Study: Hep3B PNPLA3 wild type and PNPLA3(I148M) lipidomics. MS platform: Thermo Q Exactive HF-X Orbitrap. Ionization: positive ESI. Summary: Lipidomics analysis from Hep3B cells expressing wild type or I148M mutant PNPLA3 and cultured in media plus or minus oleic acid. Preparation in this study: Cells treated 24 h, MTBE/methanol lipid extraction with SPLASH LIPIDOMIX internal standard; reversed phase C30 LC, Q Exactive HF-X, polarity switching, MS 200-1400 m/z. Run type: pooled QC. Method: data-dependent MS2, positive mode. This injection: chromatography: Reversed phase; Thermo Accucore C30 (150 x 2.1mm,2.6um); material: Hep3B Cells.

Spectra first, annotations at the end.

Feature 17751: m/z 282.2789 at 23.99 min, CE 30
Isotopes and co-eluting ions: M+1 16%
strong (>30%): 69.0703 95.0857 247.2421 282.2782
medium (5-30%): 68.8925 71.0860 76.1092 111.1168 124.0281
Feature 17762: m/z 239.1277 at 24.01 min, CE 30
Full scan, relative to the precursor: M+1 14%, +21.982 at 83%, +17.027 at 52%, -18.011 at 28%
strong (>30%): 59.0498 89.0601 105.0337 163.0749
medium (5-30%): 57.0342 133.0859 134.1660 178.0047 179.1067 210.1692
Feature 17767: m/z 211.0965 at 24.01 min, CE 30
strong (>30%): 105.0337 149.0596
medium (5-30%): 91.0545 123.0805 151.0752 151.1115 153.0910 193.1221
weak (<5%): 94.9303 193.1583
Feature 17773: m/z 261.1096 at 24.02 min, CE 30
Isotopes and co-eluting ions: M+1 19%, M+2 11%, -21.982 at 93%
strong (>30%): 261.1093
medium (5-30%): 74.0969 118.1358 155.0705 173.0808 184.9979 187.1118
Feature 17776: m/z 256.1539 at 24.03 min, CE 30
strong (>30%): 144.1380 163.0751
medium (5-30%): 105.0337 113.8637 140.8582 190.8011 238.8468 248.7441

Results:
17751 (282.2789): Fragments: 247.2421 C18H31+, 95.0857 C7H11+, 71.0860 C5H11+, 69.0703 C5H9+. Ion formula C18H36NO+; adduct and structure open. Confidence 0.91.
17762 (239.1277): Main product ions: 163.0749 C10H11O2+, 105.0337 C7H5O+, 59.0498 C3H7O+. Ion C13H19O4+, likely [M+H]+ of C13H18O4; structure open. Confidence 0.95.
Structure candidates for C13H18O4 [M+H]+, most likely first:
  2-[2-(2-methoxyethoxy)ethoxy]-1-phenylethanone, COCCOCCOCC(=O)c1ccccc1 0.14
  1-(2-hydroxypropoxy)propan-2-yl benzoate, CC(O)COCC(C)OC(=O)c1ccccc1 0.09
  other 0.77
17767 (211.0965): Fragments: 149.0596 C9H9O2+, 105.0337 C7H5O+. Ion C11H15O4+, likely [M+H]+ of C11H14O4; structure open. Confidence 0.96.
Structure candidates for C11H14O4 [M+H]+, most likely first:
  2-(2-Hydroxyethoxy)ethyl benzoate, O=C(OCCOCCO)c1ccccc1 0.51
  other 0.49
17773 (261.1096): Ion C13H18NaO4+, likely [M+Na]+ of C13H18O4; structure open. Another ion of the same compound would help confirm this.
17776 (256.1539): Ion formula C13H22NO4+; adduct and structure open. Another ion of the same compound would help confirm this.
